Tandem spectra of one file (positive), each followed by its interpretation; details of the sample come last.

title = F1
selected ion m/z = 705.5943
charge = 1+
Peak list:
184.0740;100% "C5H15NO4P+"
703.5713;21%
705.5865;20% "C39H82N2O6P+ (precursor)"
185.0745;14%
124.9976;13% "C4HN2O3+"
702.5477;10%
186.0782;7%
487.5222;6% "C35H67+"
537.2891;6%
183.9535;5%
702.4950;5%
421.2965;5%
123.0956;5%
179.9739;5%
461.2345;5%
534.5251;4% "C35H68NO2+ (C4H14NO4P lost)"
179.0138;4%
560.5000;4%
491.4707;4%
503.3039;4%
104.1092;4%
344.2254;4%
Assignment: sphingomyelin; SM 34:0;O2; C39H81N2O6P; [M+H]+. Only the total of carbons and double bonds is known. Eluted at 6.9 min.

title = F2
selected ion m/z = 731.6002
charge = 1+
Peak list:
184.0741;100% "C5H15NO4P+"
731.6091;23%
124.9992;17% "C2H6O4P+"
185.0803;16%
729.6037;9%
118.0895;7%
275.0507;7%
544.5169;5%
441.4126;5%
714.7419;5%
729.5178;5%
530.5280;5% "C36H68NO+"
563.5055;5%
227.0367;5%
308.2916;4%
185.1051;4% "C5H18N2O3P+"
155.0172;4%
718.2001;4%
727.5294;4%
Assignment: The ion is C41H84N2O6P+. Likely class: Sphingolipids. Eluted at 7.0 min.

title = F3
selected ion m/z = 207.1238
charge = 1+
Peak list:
207.1245;100% "C10H15N4O+ (precursor)"
165.1137;84% "C8H13N4+ (C2H2O lost)"
148.0859;34% "C8H10N3+ (C2H5NO lost)"
166.0956;23%
124.0868;14% "C6H10N3+ (C4H5NO lost)"
150.0657;9% "C7H8N3O+ (C3H7N lost)"
141.0676;8%
191.0916;8% "C9H11N4O+ (CH4 lost)"
119.0905;7%
83.0602;7% "C4H7N2+ (C6H8N2O lost)"
147.0911;6% "C9H11N2+ (CH4N2O lost)"
Assignment: Ion C10H15N4O+, likely [M+H]+ of C10H14N4O; structure open. Eluted at 9.4 min.

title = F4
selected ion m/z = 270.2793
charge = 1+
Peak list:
270.2801;100% "C17H36NO+ (precursor)"
116.1065;8% "C6H14NO+ (C11H22 lost)"
135.1160;7% "C10H15+ (C7H21NO lost)"
83.0853;6% "C6H11+ (C11H25NO lost)"
120.9831;5%
254.0592;4%
187.0833;4%
Assignment: The ion is C17H36NO+. Eluted at 7.4 min.
Chance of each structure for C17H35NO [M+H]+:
- Capsi-amide, CC(=O)NCCCCCCCCCCCCC(C)C 29%
- 4-methyl-N-(9-methyldecyl)pentanamide, CC(C)CCCCCCCCNC(=O)CCC(C)C 6%
- N-Methyl hexadecanamide, CCCCCCCCCCCCCCCC(=O)NC 5%
- other 60%

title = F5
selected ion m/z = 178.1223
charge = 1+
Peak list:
178.1226;100% "C11H16NO+ (precursor)"
119.0480;18% "C8H7O+ (C3H9N lost)"
154.9460;5%
128.9472;4%
91.0546;4% "C7H7+ (C4H9NO lost)"
150.0126;3%
130.9927;3%
149.0097;3%
Assignment: The ion is C11H16NO+. Eluted at 2.1 min.

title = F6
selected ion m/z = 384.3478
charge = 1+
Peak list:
338.3410;100% "C22H44NO+ (CH2O2 lost)"
339.3457;14%
321.3190;11%
338.2345;10%
338.3862;7%
303.3043;6% "C22H39+ (CH7NO3 lost)"
97.8995;6%
205.1988;6%
268.1223;6%
149.0956;5% "C10H13O+"
181.1662;5%
240.1879;5%
81.0691;5% "C6H9+"
133.1029;5%
135.1118;5%
198.1833;5%
341.3050;5% "C21H41O3+ (C2H5N lost)"
99.0778;5%
297.7749;5%
238.0812;4%
107.0869;4%
339.1674;4%
Assignment: The ion is C23H46NO3+. Eluted at 7.8 min.

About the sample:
MS platform: maXis
Study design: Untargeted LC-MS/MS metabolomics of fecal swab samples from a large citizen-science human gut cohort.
Run type: blank
Dataset: AmericanGut3K dataset
Keywords: Fecal
